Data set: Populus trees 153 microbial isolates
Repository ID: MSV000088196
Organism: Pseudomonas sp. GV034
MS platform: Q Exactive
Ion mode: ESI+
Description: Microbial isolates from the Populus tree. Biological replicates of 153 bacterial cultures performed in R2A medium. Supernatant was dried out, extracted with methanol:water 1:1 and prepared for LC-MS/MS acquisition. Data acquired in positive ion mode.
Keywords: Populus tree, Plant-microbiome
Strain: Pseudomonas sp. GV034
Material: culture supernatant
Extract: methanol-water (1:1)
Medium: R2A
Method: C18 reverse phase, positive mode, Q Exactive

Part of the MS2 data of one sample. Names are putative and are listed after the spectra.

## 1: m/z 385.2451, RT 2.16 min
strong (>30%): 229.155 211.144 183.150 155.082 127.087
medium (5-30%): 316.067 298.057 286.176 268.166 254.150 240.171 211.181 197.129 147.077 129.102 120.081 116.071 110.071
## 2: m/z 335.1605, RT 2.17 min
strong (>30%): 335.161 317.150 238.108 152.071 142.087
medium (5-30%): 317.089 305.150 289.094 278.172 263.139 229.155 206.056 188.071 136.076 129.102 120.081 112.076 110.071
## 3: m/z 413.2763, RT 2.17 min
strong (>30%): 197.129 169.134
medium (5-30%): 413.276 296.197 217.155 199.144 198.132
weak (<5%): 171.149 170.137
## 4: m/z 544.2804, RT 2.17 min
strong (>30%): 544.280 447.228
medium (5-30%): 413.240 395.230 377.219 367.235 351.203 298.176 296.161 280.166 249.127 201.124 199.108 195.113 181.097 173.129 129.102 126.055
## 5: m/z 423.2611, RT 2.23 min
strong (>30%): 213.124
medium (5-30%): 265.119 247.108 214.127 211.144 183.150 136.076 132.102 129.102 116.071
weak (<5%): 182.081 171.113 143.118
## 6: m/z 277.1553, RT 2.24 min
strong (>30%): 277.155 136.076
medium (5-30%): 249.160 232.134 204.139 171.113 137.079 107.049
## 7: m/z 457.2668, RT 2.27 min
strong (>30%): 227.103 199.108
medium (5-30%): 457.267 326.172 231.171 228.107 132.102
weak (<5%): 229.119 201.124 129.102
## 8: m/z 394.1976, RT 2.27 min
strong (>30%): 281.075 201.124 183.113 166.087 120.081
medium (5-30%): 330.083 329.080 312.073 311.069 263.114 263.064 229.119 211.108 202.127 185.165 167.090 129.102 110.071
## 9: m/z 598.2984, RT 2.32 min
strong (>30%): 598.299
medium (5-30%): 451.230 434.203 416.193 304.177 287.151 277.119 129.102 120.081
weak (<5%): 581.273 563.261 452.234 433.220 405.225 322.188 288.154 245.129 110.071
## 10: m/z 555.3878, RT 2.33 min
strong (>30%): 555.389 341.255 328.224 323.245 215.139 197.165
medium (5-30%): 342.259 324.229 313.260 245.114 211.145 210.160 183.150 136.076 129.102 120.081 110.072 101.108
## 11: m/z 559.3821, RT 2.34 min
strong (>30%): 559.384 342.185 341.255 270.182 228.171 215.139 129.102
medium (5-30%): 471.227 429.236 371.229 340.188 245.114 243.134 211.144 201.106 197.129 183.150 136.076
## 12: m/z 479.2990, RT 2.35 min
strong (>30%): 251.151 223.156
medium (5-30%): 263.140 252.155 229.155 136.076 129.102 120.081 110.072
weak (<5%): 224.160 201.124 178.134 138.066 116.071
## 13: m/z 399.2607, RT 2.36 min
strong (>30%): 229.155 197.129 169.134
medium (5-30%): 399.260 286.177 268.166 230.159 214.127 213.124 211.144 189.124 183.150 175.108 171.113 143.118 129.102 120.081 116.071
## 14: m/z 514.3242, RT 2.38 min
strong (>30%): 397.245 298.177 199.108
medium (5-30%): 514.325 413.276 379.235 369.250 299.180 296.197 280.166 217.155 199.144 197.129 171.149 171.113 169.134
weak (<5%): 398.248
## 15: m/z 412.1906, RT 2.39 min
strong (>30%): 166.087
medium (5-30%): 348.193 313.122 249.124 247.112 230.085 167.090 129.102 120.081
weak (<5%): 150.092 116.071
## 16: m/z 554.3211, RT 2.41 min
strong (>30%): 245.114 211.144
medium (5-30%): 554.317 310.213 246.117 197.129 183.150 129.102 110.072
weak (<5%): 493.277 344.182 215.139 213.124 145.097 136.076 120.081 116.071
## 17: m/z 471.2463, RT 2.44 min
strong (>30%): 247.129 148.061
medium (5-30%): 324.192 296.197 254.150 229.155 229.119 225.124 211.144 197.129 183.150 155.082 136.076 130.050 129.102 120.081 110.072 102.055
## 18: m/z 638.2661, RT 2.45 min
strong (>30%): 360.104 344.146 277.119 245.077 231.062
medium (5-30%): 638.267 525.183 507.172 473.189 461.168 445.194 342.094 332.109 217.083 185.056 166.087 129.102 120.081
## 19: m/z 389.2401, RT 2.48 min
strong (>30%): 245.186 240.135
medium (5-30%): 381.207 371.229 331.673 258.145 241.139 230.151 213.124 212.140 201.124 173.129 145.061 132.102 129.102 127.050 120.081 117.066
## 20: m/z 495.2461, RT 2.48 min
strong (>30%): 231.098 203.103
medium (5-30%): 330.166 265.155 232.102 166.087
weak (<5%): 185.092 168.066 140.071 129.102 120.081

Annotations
1 (385.2451): C18H33N4O5+; most likely C18H32N4O5 as [M+H]+. No structure assigned.
Peak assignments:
- 110.071 C5H8N3+
- 116.071 C5H10NO2+
- 127.087 C6H11N2O+
- 147.077 C5H11N2O3+
- 155.082 C7H11N2O2+
- 183.150 C10H19N2O+
- 197.129 C10H17N2O2+
- 211.144 C11H19N2O2+
- 211.181 C12H23N2O+
- 229.155 C11H21N2O3+
- 240.171 C12H22N3O2+
- 254.150 C12H20N3O3+
- 268.166 C13H22N3O3+
- 286.176 C13H24N3O4+ (loss of C5H9NO)
2 (335.1605): C17H23N2O5+; most likely C17H22N2O5 as [M+H]+. No structure assigned.
Peak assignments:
- 112.076 C6H10NO+
- 136.076 C8H10NO+
- 142.087 C7H12NO2+
- 152.071 C8H10NO2+
- 188.071 C11H10NO2+
- 238.108 C12H16NO4+ (loss of C5H7NO)
- 263.139 C14H19N2O3+ (loss of C3H4O2)
- 305.150 C16H21N2O4+ (loss of CH2O)
- 317.150 C17H21N2O4+ (loss of H2O)
- 335.161 C17H23N2O5+ (precursor)
3 (413.2763): C20H37N4O5+; most likely C20H36N4O5 as [M+H]+. No structure assigned.
Peak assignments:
- 169.134 C9H17N2O+
- 171.149 C9H19N2O+
- 197.129 C10H17N2O2+
- 199.144 C10H19N2O2+
- 217.155 C10H21N2O3+
- 296.197 C15H26N3O3+
- 413.276 C20H37N4O5+ (precursor)
Possible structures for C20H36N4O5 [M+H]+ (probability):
- CC(C)C(NC(=O)C(NC(=O)C(NC(=O)C1CCCN1)C(C)C)C(C)C)C(=O)O (in silico): 0.19
- other: 0.81
4 (544.2804): C24H42N5O7S+; most likely C24H41N5O7S as [M+H]+. No structure assigned.
Peak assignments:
- 126.055 C6H8NO2+
- 173.129 C8H17N2O2+
- 181.097 C9H13N2O2+
- 195.113 C10H15N2O2+
- 199.108 C9H15N2O3+
- 201.124 C9H17N2O3+
- 280.166 C14H22N3O3+
- 296.161 C14H22N3O4+
- 298.176 C14H24N3O4+
- 351.203 C17H27N4O4+
- 367.235 C18H31N4O4+
- 377.219 C19H29N4O4+
- 395.230 C19H31N4O5+
- 413.240 C19H33N4O6+
- 447.228 C19H35N4O6S+ (loss of C5H7NO)
- 544.280 C24H42N5O7S+ (precursor)
Possible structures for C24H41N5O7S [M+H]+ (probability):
- CSCCC(NC(=O)C(NC(=O)C(NC(=O)C1CCCN1C(=O)C1CCCN1)C(C)O)C(C)C)C(=O)O (in silico): 0.17
- other: 0.83
5 (423.2611): C21H35N4O5+; most likely C21H34N4O5 as [M+H]+. No structure assigned.
Peak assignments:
- 116.071 C5H10NO2+
- 132.102 C6H14NO2+
- 136.076 C8H10NO+
- 183.150 C10H19N2O+
- 211.144 C11H19N2O2+
- 213.124 C10H17N2O3+
- 247.108 C13H15N2O3+
- 265.119 C13H17N2O4+
6 (277.1553): Ion formula C15H21N2O3+; adduct and structure open.
Peak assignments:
- 107.049 C7H7O+
- 136.076 C8H10NO+
- 171.113 C8H15N2O2+
- 204.139 C13H18NO+ (loss of C2H3NO2)
- 232.134 C14H18NO2+ (loss of CH3NO)
- 249.160 C14H21N2O2+ (loss of CO)
- 277.155 C15H21N2O3+ (precursor)
7 (457.2668): C21H37N4O7+; most likely C21H36N4O7 as [M+H]+. No structure assigned.
Peak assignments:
- 132.102 C6H14NO2+
- 199.108 C9H15N2O3+
- 227.103 C10H15N2O4+
- 231.171 C11H23N2O3+
- 326.172 C15H24N3O5+
- 457.267 C21H37N4O7+ (precursor)
8 (394.1976): C19H28N3O6+; most likely C19H27N3O6 as [M+H]+. No structure assigned.
Peak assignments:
- 110.071 C5H8N3+
- 166.087 C9H12NO2+
- 183.113 C9H15N2O2+
- 185.165 C10H21N2O+
- 201.124 C9H17N2O3+
- 211.108 C10H15N2O3+
- 229.119 C10H17N2O4+
Possible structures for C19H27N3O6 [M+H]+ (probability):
- Glu-Val-Phe, CC(C)C(NC(=O)C(N)CCC(=O)O)C(=O)NC(Cc1ccccc1)C(=O)O: 0.11
- other: 0.89
9 (598.2984): C29H40N7O7+; most likely C29H39N7O7 as [M+H]+. No structure assigned.
Peak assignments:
- 110.071 C5H8N3+
- 245.129 C14H17N2O2+
- 277.119 C14H17N2O4+
- 287.151 C15H19N4O2+
- 322.188 C15H24N5O3+
- 405.225 C19H29N6O4+
- 416.193 C20H26N5O5+
- 433.220 C20H29N6O5+
- 434.203 C20H28N5O6+
- 451.230 C20H31N6O6+
- 563.261 C29H35N6O6+ (loss of H2O + NH3)
- 581.273 C29H37N6O7+ (loss of NH3)
- 598.299 C29H40N7O7+ (precursor)
Possible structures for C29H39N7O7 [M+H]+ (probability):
- N=C(N)NCCCC(NC(=O)C(N)Cc1ccccc1)C(=O)NC(CCC(=O)O)C(=O)NC(Cc1ccccc1)C(=O)O (in silico): 0.17
- other: 0.83
10 (555.3878): C27H51N6O6+; most likely C27H50N6O6 as [M+H]+. No structure assigned.
Peak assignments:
- 101.108 C5H13N2+
- 110.072 C5H8N3+
- 136.076 C8H10NO+
- 183.150 C10H19N2O+
- 197.165 C11H21N2O+
- 210.160 C11H20N3O+
- 211.145 C11H19N2O2+
- 215.139 C10H19N2O3+
- 245.114 C10H17N2O5+
- 313.260 C16H33N4O2+
- 323.245 C17H31N4O2+
- 324.229 C17H30N3O3+
- 328.224 C16H30N3O4+
- 341.255 C17H33N4O3+
- 555.389 C27H51N6O6+ (precursor)
11 (559.3821): C26H51N6O7+; most likely C26H50N6O7 as [M+H]+. No structure assigned.
Peak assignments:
- 136.076 C8H10NO+
- 183.150 C10H19N2O+
- 197.129 C10H17N2O2+
- 211.144 C11H19N2O2+
- 215.139 C10H19N2O3+
- 228.171 C11H22N3O2+
- 243.134 C11H19N2O4+
- 245.114 C10H17N2O5+
- 270.182 C13H24N3O3+
- 340.188 C16H26N3O5+
- 341.255 C17H33N4O3+
- 371.229 C17H31N4O5+
- 429.236 C19H33N4O7+
- 559.384 C26H51N6O7+ (precursor)
12 (479.2990): Ion formula C23H39N6O5+; adduct and structure open.
Peak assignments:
- 110.072 C5H8N3+
- 136.076 C8H10NO+
- 178.134 C10H16N3+
- 223.156 C11H19N4O+
- 229.155 C11H21N2O3+
- 251.151 C12H19N4O2+
- 263.140 C14H19N2O3+
13 (399.2607): Ion formula C19H35N4O5+; adduct and structure open. May be an in-source fragment.
Peak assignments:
- 116.071 C5H10NO2+
- 143.118 C7H15N2O+
- 169.134 C9H17N2O+
- 171.113 C8H15N2O2+
- 175.108 C7H15N2O3+
- 183.150 C10H19N2O+
- 189.124 C8H17N2O3+
- 197.129 C10H17N2O2+
- 211.144 C11H19N2O2+
- 213.124 C10H17N2O3+
- 229.155 C11H21N2O3+
- 268.166 C13H22N3O3+
- 286.177 C13H24N3O4+
- 399.260 C19H35N4O5+ (precursor)
14 (514.3242): C24H44N5O7+; most likely C24H43N5O7 as [M+H]+. No structure assigned. Likely class: Polypeptides.
Peak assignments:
- 169.134 C9H17N2O+
- 171.113 C8H15N2O2+
- 171.149 C9H19N2O+
- 197.129 C10H17N2O2+
- 199.108 C9H15N2O3+
- 199.144 C10H19N2O2+
- 217.155 C10H21N2O3+
- 280.166 C14H22N3O3+
- 296.197 C15H26N3O3+
- 298.177 C14H24N3O4+
- 369.250 C18H33N4O4+
- 379.235 C19H31N4O4+
- 397.245 C19H33N4O5+
- 413.276 C20H37N4O5+
- 514.325 C24H44N5O7+ (precursor)
Possible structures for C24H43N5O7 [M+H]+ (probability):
- CC(C)C(NC(=O)C(NC(=O)C(NC(=O)C1CCCN1C(=O)C(N)C(C)O)C(C)C)C(C)C)C(=O)O (in silico): 0.11
- other: 0.89
15 (412.1906): C19H30N3O5S+; most likely C19H29N3O5S as [M+H]+. No structure assigned. Likely class: Polypeptides.
Peak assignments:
- 166.087 C9H12NO2+
- 230.085 C10H16NO3S+
- 249.124 C13H17N2O3+
- 313.122 C14H21N2O4S+ (loss of C5H9NO)
- 348.193 C18H26N3O4+ (loss of CH4OS)
Possible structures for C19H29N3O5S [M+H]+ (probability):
- CC(C)C(N)C(=O)NC(CCS(C)=O)C(=O)NC(Cc1ccccc1)C(=O)O (in silico): 0.10
- other: 0.90
16 (554.3211): C26H44N5O8+; most likely C26H43N5O8 as [M+H]+. No structure assigned.
Peak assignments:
- 110.072 C5H8N3+
- 136.076 C8H10NO+
- 183.150 C10H19N2O+
- 197.129 C10H17N2O2+
- 211.144 C11H19N2O2+
- 245.114 C10H17N2O5+
- 310.213 C16H28N3O3+
- 344.182 C15H26N3O6+
- 554.317 C26H44N5O8+ (precursor)
Possible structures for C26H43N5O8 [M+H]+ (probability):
- CC(C)CC(N)C(=O)N1CCCC1C(=O)NC(C(=O)N1CCCC1C(=O)NC(CCC(=O)O)C(=O)O)C(C)C (in silico): 0.09
- CCC(C)C(N)C(=O)N1CCCC1C(=O)NC(C(=O)N1CCCC1C(=O)NC(CCC(=O)O)C(=O)O)C(C)C (in silico): 0.03
- other: 0.88
17 (471.2463): C21H35N4O8+; most likely C21H34N4O8 as [M+H]+. No structure assigned. Likely class: Polypeptides.
Peak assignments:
- 102.055 C4H8NO2+
- 110.072 C5H8N3+
- 130.050 C5H8NO3+
- 136.076 C8H10NO+
- 148.061 C5H10NO4+
- 155.082 C7H11N2O2+
- 183.150 C10H19N2O+
- 197.129 C10H17N2O2+
- 211.144 C11H19N2O2+
- 225.124 C11H17N2O3+
- 229.119 C10H17N2O4+
- 229.155 C11H21N2O3+
- 247.129 C10H19N2O5+
- 254.150 C12H20N3O3+
- 296.197 C15H26N3O3+
- 324.192 C16H26N3O4+
18 (638.2661): C28H40N5O12+; most likely C28H39N5O12 as [M+H]+. No structure assigned.
Peak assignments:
- 166.087 C9H12NO2+
- 185.056 C7H9N2O4+
- 217.083 C8H13N2O5+
- 231.062 C8H11N2O6+
- 245.077 C9H13N2O6+
- 277.119 C14H17N2O4+
- 332.109 C12H18N3O8+
- 342.094 C13H16N3O8+
- 344.146 C14H22N3O7+
- 360.104 C13H18N3O9+
- 445.194 C18H29N4O9+
- 473.189 C19H29N4O10+
- 507.172 C22H27N4O10+
- 525.183 C22H29N4O11+
- 638.267 C28H40N5O12+ (precursor)
19 (389.2401): C17H33N4O6+; most likely C17H32N4O6 as [M+H]+. No structure assigned.
Peak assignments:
- 117.066 C4H9N2O2+
- 127.050 C5H7N2O2+
- 132.102 C6H14NO2+
- 145.061 C5H9N2O3+
- 173.129 C8H17N2O2+
- 201.124 C9H17N2O3+
- 212.140 C10H18N3O2+
- 213.124 C10H17N2O3+
- 230.151 C10H20N3O3+
- 240.135 C11H18N3O3+
- 245.186 C12H25N2O3+
- 258.145 C11H20N3O4+
- 371.229 C17H31N4O5+ (loss of H2O)
20 (495.2461): C23H35N4O8+; most likely C23H34N4O8 as [M+H]+. No structure assigned.
Peak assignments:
- 166.087 C9H12NO2+
- 203.103 C8H15N2O4+
- 231.098 C9H15N2O5+
- 265.155 C14H21N2O3+
- 330.166 C14H24N3O6+
Possible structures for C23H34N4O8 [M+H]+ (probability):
- CC(C)C(NC(=O)C(CCC(=O)O)NC(=O)C(N)C(C)O)C(=O)NC(Cc1ccccc1)C(=O)O (in silico): 0.17
- other: 0.83
